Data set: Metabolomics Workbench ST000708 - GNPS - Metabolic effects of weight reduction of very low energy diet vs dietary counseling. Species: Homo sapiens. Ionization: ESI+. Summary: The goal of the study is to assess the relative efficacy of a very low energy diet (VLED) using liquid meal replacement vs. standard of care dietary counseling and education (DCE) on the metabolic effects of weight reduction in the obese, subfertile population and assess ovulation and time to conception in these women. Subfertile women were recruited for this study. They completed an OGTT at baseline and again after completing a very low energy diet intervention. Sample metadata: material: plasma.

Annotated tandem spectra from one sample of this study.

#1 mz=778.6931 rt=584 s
{"peakList": [[479.408, 101, "C30H55O4+"], [481.424, 189, "C30H57O4+"], [491.409, 47, "C31H55O4+"], [493.428, 38, "C31H57O4+"], [505.425, 221, "C32H57O4+"], [507.442, 65, "C32H59O4+"], [519.439, 95, "C33H59O4+"], [521.458, 96, "C33H61O4+"], [533.458, 55, "C34H61O4+"], [535.471, 40, "C34H63O4+"], [549.488, 64, "C35H65O4+"], [561.490, 72, "C36H65O4+"], [563.506, 49, "C36H67O4+"], [575.504, 117, "C37H67O4+"], [577.518, 168, "C37H69O4+"], [589.518, 47, "C38H69O4+"], [743.626, 56], [778.693, 1000, "C48H92NO6+ precursor"]]}
[M+NH4]+ of TG 45:2, C48H88O6 (rule-based lipid annotation).

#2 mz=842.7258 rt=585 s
{"peakList": [[261.220, 41, "C18H29O+"], [317.247, 17], [519.438, 14], [521.452, 28, "C33H61O4+"], [543.441, 67, "C35H59O4+"], [545.456, 374, "C35H61O4+"], [547.472, 482, "C35H63O4+"], [549.488, 18], [569.454, 17], [571.472, 257, "C37H63O4+"], [573.485, 60, "C37H65O4+"], [597.488, 365, "C39H65O4+"], [599.502, 93, "C39H67O4+"], [625.518, 13], [807.685, 56, "C53H91O5+ (loss of H2O + NH3)"], [825.697, 320, "C53H93O6+ (loss of NH3)"], [840.023, 26], [842.722, 1000, "C53H96NO6+ precursor"]]}
[M+NH4]+ of TG 50:5, C53H92O6 (rule-based lipid annotation).

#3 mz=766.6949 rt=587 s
{"peakList": [[183.174, 21], [211.205, 28], [237.220, 22], [239.236, 32], [265.252, 32], [467.408, 692, "C29H55O4+"], [493.424, 1000, "C31H57O4+"], [495.439, 693, "C31H59O4+"], [521.455, 890, "C33H61O4+"], [523.471, 436, "C33H63O4+"], [549.486, 808, "C35H65O4+"], [551.503, 36], [577.517, 766, "C37H69O4+"], [749.666, 66, "C47H89O6+ (loss of NH3)"], [764.242, 43], [766.690, 670, "C47H92NO6+ precursor"]]}
Level 3: TG 44:1 | C47H88O6 | [M+NH4]+.

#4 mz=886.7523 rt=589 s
{"peakList": [[88.113, 14], [313.275, 14], [551.506, 66], [573.489, 18], [575.502, 202, "C37H67O4+"], [577.519, 519, "C37H69O4+"], [587.461, 10], [599.506, 34, "C39H67O4+"], [601.525, 53], [603.544, 14], [613.476, 30, "C39H65O5+"], [851.707, 25, "C55H95O6+ (loss of H2O + NH3)"], [869.722, 161, "C55H97O7+ (loss of NH3)"], [886.752, 1000, "C55H100NO7+ precursor"]]}
Best ion formula, uncertain: C55H100NO7+.

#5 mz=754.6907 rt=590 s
{"peakList": [[467.411, 54, "C29H55O4+"], [481.425, 481, "C30H57O4+"], [495.443, 299, "C31H59O4+"], [509.456, 358, "C32H61O4+"], [523.473, 89, "C33H63O4+"], [537.487, 286, "C34H65O4+"], [551.502, 96, "C35H67O4+"], [565.520, 56, "C36H69O4+"], [754.692, 1000, "C46H92NO6+ precursor"]]}
triacylglycerol; TG 43:0; C46H88O6; [M+NH4]+.

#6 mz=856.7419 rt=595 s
{"peakList": [[337.276, 13], [535.471, 31, "C34H63O4+"], [557.452, 14, "C36H61O4+"], [559.473, 142, "C36H63O4+"], [561.489, 128, "C36H65O4+"], [563.502, 9, "C36H67O4+"], [571.472, 17, "C37H63O4+"], [573.490, 18, "C37H65O4+"], [575.502, 78, "C37H67O4+"], [583.470, 25, "C38H63O4+"], [585.490, 26, "C38H65O4+"], [597.488, 104, "C39H65O4+"], [599.503, 111, "C39H67O4+"], [601.522, 15, "C39H69O4+"], [821.706, 15, "C54H93O5+ (loss of H2O + NH3)"], [838.802, 15], [839.711, 120, "C54H95O6+ (loss of NH3)"], [856.741, 1000, "C54H98NO6+ precursor"]]}
Lipid: TG 51:5 (C54H94O6, [M+NH4]+).

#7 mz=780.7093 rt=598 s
{"peakList": [[479.409, 12], [481.425, 234, "C30H57O4+"], [493.426, 70, "C31H57O4+"], [495.441, 104, "C31H59O4+"], [507.441, 425, "C32H59O4+"], [509.456, 182, "C32H61O4+"], [521.457, 278, "C33H61O4+"], [523.471, 69, "C33H63O4+"], [535.473, 246, "C34H63O4+"], [537.488, 126, "C34H65O4+"], [549.488, 81, "C35H65O4+"], [551.502, 31, "C35H67O4+"], [563.503, 156, "C36H67O4+"], [565.524, 10], [577.518, 148, "C37H69O4+"], [591.535, 50, "C38H71O4+"], [763.682, 14], [780.707, 1000, "C48H94NO6+ precursor"]]}
triacylglycerol; TG 45:1; C48H90O6; [M+NH4]+.

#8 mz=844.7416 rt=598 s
{"peakList": [[261.220, 130, "C18H29O+"], [263.235, 56, "C18H31O+"], [285.241, 33], [311.257, 40, "C19H35O3+"], [317.247, 49, "C21H33O2+"], [521.456, 73, "C33H61O4+"], [545.455, 447, "C35H61O4+"], [547.470, 845, "C35H63O4+"], [549.486, 740, "C35H65O4+"], [571.470, 659, "C37H63O4+"], [573.485, 791, "C37H65O4+"], [575.501, 165, "C37H67O4+"], [599.501, 761, "C39H67O4+"], [601.516, 152, "C39H69O4+"], [809.701, 198, "C53H93O5+ (loss of H2O + NH3)"], [827.710, 746, "C53H95O6+ (loss of NH3)"], [842.042, 70], [844.737, 1000, "C53H98NO6+ precursor"]]}
triacylglycerol; TG 50:4; C53H94O6; [M+NH4]+.

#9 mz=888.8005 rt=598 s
{"peakList": [[88.113, 23], [575.505, 42, "C37H67O4+"], [577.519, 1000, "C37H69O4+"], [589.482, 23], [615.499, 44], [871.740, 184]]}
Ion C56H106NO6+, likely [M+NH4]+ of C56H102O6; structure open. (p = 0.91)

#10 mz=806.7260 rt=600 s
{"peakList": [[263.237, 18, "C18H31O+"], [507.442, 165, "C32H59O4+"], [509.457, 448, "C32H61O4+"], [519.443, 45, "C33H59O4+"], [521.458, 147, "C33H61O4+"], [523.473, 34, "C33H63O4+"], [533.457, 285, "C34H61O4+"], [535.473, 218, "C34H63O4+"], [537.488, 18, "C34H65O4+"], [547.473, 401, "C35H63O4+"], [549.489, 99, "C35H65O4+"], [561.489, 354, "C36H65O4+"], [563.504, 109, "C36H67O4+"], [575.504, 139, "C37H67O4+"], [577.516, 46, "C37H69O4+"], [589.522, 57, "C38H69O4+"], [789.698, 34, "C50H93O6+ (loss of NH3)"], [806.722, 1000, "C50H96NO6+ precursor"]]}
Level 3: TG 47:2 | C50H92O6 | [M+NH4]+.

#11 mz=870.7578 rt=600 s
{"peakList": [[261.221, 108, "C18H29O+"], [263.236, 50, "C18H31O+"], [313.273, 39, "C19H37O3+"], [317.248, 47, "C21H33O2+"], [337.274, 42, "C21H37O3+"], [547.471, 57, "C35H63O4+"], [549.488, 46, "C35H65O4+"], [571.471, 356, "C37H63O4+"], [573.486, 749, "C37H65O4+"], [575.501, 650, "C37H67O4+"], [597.486, 619, "C39H65O4+"], [599.501, 577, "C39H67O4+"], [601.517, 95, "C39H69O4+"], [625.518, 50, "C41H69O4+"], [835.717, 151, "C55H95O5+ (loss of H2O + NH3)"], [853.727, 799, "C55H97O6+ (loss of NH3)"], [867.979, 58], [870.753, 1000, "C55H100NO6+ precursor"]]}
Lipid: TG 52:5 (C55H96O6, [M+NH4]+).

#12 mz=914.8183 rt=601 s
{"peakList": [[88.113, 82], [577.513, 48], [601.517, 55, "C39H69O4+"], [603.534, 1000, "C39H71O4+"], [605.551, 66, "C39H73O4+"], [615.499, 45, "C39H67O5+"], [897.754, 199]]}
Ion C58H108NO6+, likely [M+NH4]+ of C58H104O6; structure open. (p = 0.99)

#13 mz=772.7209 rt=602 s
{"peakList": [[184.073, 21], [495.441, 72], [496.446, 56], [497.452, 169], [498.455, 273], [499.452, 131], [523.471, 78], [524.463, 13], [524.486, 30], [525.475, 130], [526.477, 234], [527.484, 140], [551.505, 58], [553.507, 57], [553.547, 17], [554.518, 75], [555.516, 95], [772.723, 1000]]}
No confident match or formula.

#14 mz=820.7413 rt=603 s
{"peakList": [[237.220, 24], [263.236, 23], [265.252, 21], [313.273, 21], [521.456, 818, "C33H61O4+"], [523.472, 577, "C33H63O4+"], [547.472, 970, "C35H63O4+"], [549.487, 1000, "C35H65O4+"], [575.503, 846, "C37H67O4+"], [577.519, 316, "C37H69O4+"], [603.534, 110, "C39H71O4+"], [803.713, 102, "C51H95O6+ (loss of NH3)"], [818.114, 41], [820.739, 979, "C51H98NO6+ precursor"]]}
Level 3: TG 48:2 | C51H94O6 | [M+NH4]+.

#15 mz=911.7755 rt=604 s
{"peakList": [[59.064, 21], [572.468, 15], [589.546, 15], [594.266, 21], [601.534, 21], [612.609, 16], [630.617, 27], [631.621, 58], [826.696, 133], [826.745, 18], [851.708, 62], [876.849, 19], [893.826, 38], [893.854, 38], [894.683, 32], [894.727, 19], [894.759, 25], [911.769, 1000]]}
Unassigned.

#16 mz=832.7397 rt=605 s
{"peakList": [[313.275, 29, "C19H37O3+"], [533.459, 49, "C34H61O4+"], [535.474, 120, "C34H63O4+"], [537.489, 141, "C34H65O4+"], [547.472, 27, "C35H63O4+"], [549.486, 21, "C35H65O4+"], [551.503, 40, "C35H67O4+"], [559.472, 189, "C36H63O4+"], [561.489, 66, "C36H65O4+"], [563.506, 17, "C36H67O4+"], [573.488, 114, "C37H65O4+"], [575.504, 280, "C37H67O4+"], [577.520, 30, "C37H69O4+"], [587.505, 35, "C38H67O4+"], [603.541, 24], [797.703, 21, "C52H93O5+ (loss of H2O + NH3)"], [815.715, 50, "C52H95O6+ (loss of NH3)"], [832.740, 1000, "C52H98NO6+ precursor"]]}
Level 3: TG 49:3 | C52H94O6 | [M+NH4]+.

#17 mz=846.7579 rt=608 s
{"peakList": [[237.220, 53, "C16H29O+"], [239.235, 34], [245.224, 39], [263.235, 117, "C18H31O+"], [311.256, 45, "C19H35O3+"], [313.272, 55, "C19H37O3+"], [547.468, 688, "C35H63O4+"], [549.484, 1000, "C35H65O4+"], [551.507, 48, "C35H67O4+"], [573.483, 949, "C37H65O4+"], [575.499, 885, "C37H67O4+"], [577.513, 59], [601.514, 640, "C39H69O4+"], [603.529, 100, "C39H71O4+"], [811.715, 99, "C53H95O5+ (loss of H2O + NH3)"], [829.724, 481, "C53H97O6+ (loss of NH3)"], [844.053, 75], [846.750, 700, "C53H100NO6+ precursor"]]}
Lipid: TG 50:3 (C53H96O6, [M+NH4]+).

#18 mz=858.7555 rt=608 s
{"peakList": [[339.290, 14, "C21H39O3+"], [537.486, 63, "C34H65O4+"], [547.469, 15, "C35H63O4+"], [549.485, 23, "C35H65O4+"], [559.471, 86, "C36H63O4+"], [561.486, 118, "C36H65O4+"], [563.500, 95, "C36H67O4+"], [573.487, 64, "C37H65O4+"], [575.500, 44, "C37H67O4+"], [577.520, 41, "C37H69O4+"], [585.484, 86, "C38H65O4+"], [587.500, 27, "C38H67O4+"], [599.500, 92, "C39H67O4+"], [601.517, 128, "C39H69O4+"], [603.528, 16], [840.814, 34], [841.726, 92, "C54H97O6+ (loss of NH3)"], [858.753, 1000, "C54H100NO6+ precursor"]]}
Lipid: TG 51:4 (C54H96O6, [M+NH4]+).

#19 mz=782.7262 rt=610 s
{"peakList": [[481.427, 38, "C30H57O4+"], [495.440, 101, "C31H59O4+"], [509.457, 750, "C32H61O4+"], [523.473, 514, "C33H63O4+"], [537.488, 536, "C34H65O4+"], [551.503, 119, "C35H67O4+"], [565.520, 76, "C36H69O4+"], [782.725, 1000, "C48H96NO6+ precursor"]]}
Lipid: TG 45:0 (C48H92O6, [M+NH4]+).

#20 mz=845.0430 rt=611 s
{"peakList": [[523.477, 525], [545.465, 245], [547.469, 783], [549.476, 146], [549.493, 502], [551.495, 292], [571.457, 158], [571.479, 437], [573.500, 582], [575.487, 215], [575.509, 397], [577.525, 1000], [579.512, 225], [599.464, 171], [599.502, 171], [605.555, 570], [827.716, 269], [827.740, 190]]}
No annotation.

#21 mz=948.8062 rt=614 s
{"peakList": [[313.271, 15, "C19H37O3+"], [321.257, 7, "C24H33+"], [337.273, 13, "C21H37O3+"], [339.270, 15, "C24H35O+"], [573.487, 8, "C37H65O4+"], [575.504, 167, "C37H67O4+"], [601.519, 66, "C39H69O4+"], [603.535, 39, "C39H71O4+"], [625.518, 20, "C41H69O4+"], [627.533, 36, "C41H71O4+"], [649.518, 44, "C43H69O4+"], [651.535, 81, "C43H71O4+"], [653.552, 7, "C43H73O4+"], [675.533, 92, "C45H71O4+"], [677.557, 8], [931.776, 120, "C61H103O6+ (loss of NH3)"], [945.774, 8], [948.802, 1000, "C61H106NO6+ precursor"]]}
[M+NH4]+ of TG 58:8, C61H102O6 (rule-based lipid annotation). Sum composition; the individual chains are not resolved.

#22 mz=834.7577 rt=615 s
{"peakList": [[263.236, 33], [299.257, 18], [313.274, 25], [535.473, 388, "C34H63O4+"], [537.488, 823, "C34H65O4+"], [547.473, 138, "C35H63O4+"], [549.488, 313, "C35H65O4+"], [551.501, 41, "C35H67O4+"], [561.488, 886, "C36H65O4+"], [563.504, 389, "C36H67O4+"], [575.504, 808, "C37H67O4+"], [577.519, 143, "C37H69O4+"], [589.521, 184, "C38H69O4+"], [591.534, 27], [603.534, 24], [817.732, 60, "C52H97O6+ (loss of NH3)"], [832.091, 34], [834.755, 1000, "C52H100NO6+ precursor"]]}
triacylglycerol; TG 49:2; C52H96O6; [M+NH4]+.

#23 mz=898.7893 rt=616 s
{"peakList": [[261.221, 41, "C18H29O+"], [289.252, 41, "C20H33O+"], [339.289, 49, "C21H39O3+"], [549.488, 83, "C35H65O4+"], [551.495, 33], [573.488, 61, "C37H65O4+"], [575.503, 393, "C37H67O4+"], [577.519, 202, "C37H69O4+"], [597.488, 74, "C39H65O4+"], [599.502, 631, "C39H67O4+"], [601.517, 658, "C39H69O4+"], [603.533, 380, "C39H71O4+"], [625.518, 488, "C41H69O4+"], [627.535, 109, "C41H71O4+"], [863.749, 127, "C57H99O5+ (loss of H2O + NH3)"], [881.759, 699, "C57H101O6+ (loss of NH3)"], [895.915, 50], [898.785, 1000, "C57H104NO6+ precursor"]]}
Level 3: TG 54:5 | C57H100O6 | [M+NH4]+. Only the total of carbons and double bonds is known.

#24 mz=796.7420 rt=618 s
{"peakList": [[211.204, 31], [239.236, 47, "C16H31O+"], [495.441, 121, "C31H59O4+"], [521.809, 29], [523.471, 1000, "C33H63O4+"], [524.431, 23], [524.792, 20], [524.971, 44], [525.316, 27], [551.502, 780, "C35H67O4+"], [579.534, 74, "C37H71O4+"], [794.196, 29], [796.738, 375, "C49H98NO6+ precursor"]]}
Lipid: TG 46:0 (C49H94O6, [M+NH4]+).

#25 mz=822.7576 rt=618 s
{"peakList": [[211.204, 41, "C14H27O+"], [239.236, 63, "C16H31O+"], [265.252, 50, "C18H33O+"], [313.273, 38], [521.456, 64, "C33H61O4+"], [523.470, 884, "C33H63O4+"], [547.740, 38], [549.485, 1000, "C35H65O4+"], [550.471, 57], [550.840, 58], [551.024, 78], [551.203, 33], [551.377, 55], [551.501, 519, "C35H67O4+"], [577.516, 819, "C37H69O4+"], [805.728, 113, "C51H97O6+ (loss of NH3)"], [820.131, 61], [822.752, 481, "C51H100NO6+ precursor"]]}
[M+NH4]+ of TG 48:1, C51H96O6 (rule-based lipid annotation).

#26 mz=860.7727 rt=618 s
{"peakList": [[263.236, 21, "C18H31O+"], [339.289, 14], [537.487, 30, "C34H65O4+"], [549.491, 18], [551.502, 14], [561.489, 334, "C36H65O4+"], [563.504, 494, "C36H67O4+"], [565.520, 47, "C36H69O4+"], [573.487, 89, "C37H65O4+"], [575.504, 310, "C37H67O4+"], [577.519, 54, "C37H69O4+"], [587.504, 378, "C38H67O4+"], [589.520, 95, "C38H69O4+"], [601.519, 300, "C39H69O4+"], [603.534, 71, "C39H71O4+"], [825.727, 23, "C54H97O5+ (loss of H2O + NH3)"], [843.748, 107, "C54H99O6+ (loss of NH3)"], [860.770, 1000, "C54H102NO6+ precursor"]]}
Level 3: TG 51:3 | C54H98O6 | [M+NH4]+.

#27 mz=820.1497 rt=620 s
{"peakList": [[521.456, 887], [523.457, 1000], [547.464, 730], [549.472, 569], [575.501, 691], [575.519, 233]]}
No annotation.

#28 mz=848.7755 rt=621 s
{"peakList": [[239.237, 62, "C16H31O+"], [263.237, 65, "C18H31O+"], [265.252, 58, "C18H33O+"], [313.274, 82, "C19H37O3+"], [547.473, 68, "C35H63O4+"], [549.486, 952, "C35H65O4+"], [551.025, 55], [551.501, 519, "C35H67O4+"], [575.502, 1000, "C37H67O4+"], [576.512, 60], [576.890, 68], [577.077, 82], [577.260, 46], [577.516, 675, "C37H69O4+"], [603.534, 429, "C39H71O4+"], [831.744, 232, "C53H99O6+ (loss of NH3)"], [846.067, 77], [848.769, 554, "C53H102NO6+ precursor"]]}
Level 3: TG 50:2 | C53H98O6 | [M+NH4]+.

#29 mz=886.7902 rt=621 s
{"peakList": [[549.487, 17, "C35H65O4+"], [563.506, 40, "C36H67O4+"], [573.490, 23, "C37H65O4+"], [575.503, 55, "C37H67O4+"], [577.519, 30, "C37H69O4+"], [587.505, 132, "C38H67O4+"], [589.518, 237, "C38H69O4+"], [591.533, 75, "C38H71O4+"], [599.505, 138, "C39H67O4+"], [601.522, 105, "C39H69O4+"], [603.536, 26, "C39H71O4+"], [613.519, 83, "C40H69O4+"], [615.538, 19, "C40H71O4+"], [627.537, 31, "C41H71O4+"], [851.753, 19, "C56H99O5+ (loss of H2O + NH3)"], [868.847, 56], [869.762, 128, "C56H101O6+ (loss of NH3)"], [886.789, 1000, "C56H104NO6+ precursor"]]}
Level 3: TG 53:4 | C56H100O6 | [M+NH4]+.
